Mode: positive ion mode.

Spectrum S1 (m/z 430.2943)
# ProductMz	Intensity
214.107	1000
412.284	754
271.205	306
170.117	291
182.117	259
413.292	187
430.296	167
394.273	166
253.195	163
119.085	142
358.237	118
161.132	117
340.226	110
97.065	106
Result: C26H39NO4, [M+H]+, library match (level 2). SMILES CCC(C)c1c(O)c(C(=O)C2C3C(C)CC(C)CC3C=CC2C2(C)OC2C)c(O)n1C. Observed at 6.3 min.
Assigned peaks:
97.065: C6H9O+
119.085: C9H11+
161.132: C12H17+
170.117: C9H16NO2+ (piece *c1c(O)c(C(C)CC)n(C)c1O)
182.117: C10H16NO2+
214.107: C10H16NO4+
340.226: C22H30NO2+ (loss of C4H10O2)
358.237: C22H32NO3+ (piece *C1C=CC2CC(C)CC(C)C2C1C(=O)c1c(O)c(C(C)CC)n(C)c1O)
394.273: C26H36NO2+ (loss of 2 H2O)
412.284: C26H38NO3+ (loss of H2O)
430.296: precursor

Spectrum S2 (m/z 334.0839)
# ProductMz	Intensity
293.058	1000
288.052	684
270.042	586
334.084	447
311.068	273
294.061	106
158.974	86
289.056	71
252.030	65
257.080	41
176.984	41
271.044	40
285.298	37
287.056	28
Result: Not annotated. Observed at 6.3 min.

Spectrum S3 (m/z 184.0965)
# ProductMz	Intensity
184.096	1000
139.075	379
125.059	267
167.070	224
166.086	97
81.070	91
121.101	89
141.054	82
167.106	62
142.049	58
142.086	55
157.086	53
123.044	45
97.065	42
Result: The ion is C9H14NO3+. Observed at 6.4 min.
Assigned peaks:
81.070: C6H9+
97.065: C6H9O+ (loss of C3H5NO2)
123.044: C7H7O2+ (loss of C2H7NO)
125.059: C7H9O2+ (loss of C2H5NO)
139.075: C8H11O2+ (loss of CH3NO)
141.054: C7H9O3+ (loss of C2H5N)
142.049: C6H8NO3+ (loss of C3H6)
142.086: C7H12NO2+ (loss of C2H2O)
157.086: C8H13O3+ (loss of HCN)
166.086: C9H12NO2+ (loss of H2O)
167.070: C9H11O3+ (loss of NH3)
184.096: precursor

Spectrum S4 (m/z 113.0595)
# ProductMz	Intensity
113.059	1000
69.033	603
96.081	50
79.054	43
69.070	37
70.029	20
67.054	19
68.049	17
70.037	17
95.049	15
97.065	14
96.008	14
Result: The ion is C6H9O2+. Observed at 6.3 min.
Assigned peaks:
69.033: C4H5O+ (loss of C2H4O)
69.070: C5H9+ (loss of CO2)
113.059: precursor

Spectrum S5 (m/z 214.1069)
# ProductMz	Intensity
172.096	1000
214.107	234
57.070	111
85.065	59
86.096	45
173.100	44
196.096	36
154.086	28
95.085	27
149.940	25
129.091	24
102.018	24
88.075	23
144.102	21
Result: The ion is C10H16NO4+. Observed at 6.3 min.
Assigned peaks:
57.070: C4H9+
85.065: C5H9O+
86.096: C5H12N+
172.096: C8H14NO3+ (loss of C2H2O)
214.107: precursor

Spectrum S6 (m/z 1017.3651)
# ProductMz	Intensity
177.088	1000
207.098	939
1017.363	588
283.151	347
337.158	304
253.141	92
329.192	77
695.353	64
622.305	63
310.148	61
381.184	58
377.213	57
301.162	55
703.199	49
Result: No annotation. Observed at 6.4 min.

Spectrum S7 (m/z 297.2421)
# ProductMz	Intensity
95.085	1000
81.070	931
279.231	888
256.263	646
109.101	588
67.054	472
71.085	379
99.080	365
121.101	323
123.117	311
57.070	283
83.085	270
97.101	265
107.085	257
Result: The ion is C18H33O3+. Observed at 6.2 min.
Assigned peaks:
57.070: C4H9+
67.054: C5H7+
71.085: C5H11+
81.070: C6H9+
83.085: C6H11+
95.085: C7H11+
97.101: C7H13+
99.080: C6H11O+
107.085: C8H11+
109.101: C8H13+
121.101: C9H13+
123.117: C9H15+
279.231: C18H31O2+ (loss of H2O)

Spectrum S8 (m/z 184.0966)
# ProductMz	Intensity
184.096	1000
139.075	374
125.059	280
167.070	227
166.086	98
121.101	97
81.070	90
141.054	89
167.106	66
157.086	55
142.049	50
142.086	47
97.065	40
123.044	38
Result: Ion C9H14NO3+, likely [M+H]+ of C9H13NO3; structure open. Observed at 6.2 min.
Ranked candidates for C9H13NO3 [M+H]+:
0.20 3-Aipta, CC(=O)C1=C(O)C(C(C)C)NC1=O
0.80 none of these
Assigned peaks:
81.070: C6H9+
97.065: C6H9O+ (loss of C3H5NO2)
123.044: C7H7O2+ (loss of C2H7NO)
125.059: C7H9O2+ (loss of C2H5NO)
139.075: C8H11O2+ (loss of CH3NO)
141.054: C7H9O3+ (loss of C2H5N)
142.049: C6H8NO3+ (loss of C3H6)
142.086: C7H12NO2+ (loss of C2H2O)
157.086: C8H13O3+ (loss of HCN)
166.086: C9H12NO2+ (loss of H2O)
167.070: C9H11O3+ (loss of NH3)
184.096: precursor

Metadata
MS platform: Q Exactive
Study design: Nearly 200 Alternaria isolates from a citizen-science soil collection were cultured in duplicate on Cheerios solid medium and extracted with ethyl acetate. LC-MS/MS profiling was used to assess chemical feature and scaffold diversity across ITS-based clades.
Run type: blank
Method: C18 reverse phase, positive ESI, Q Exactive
Project: Chemical and Genetic Fungal Diversity
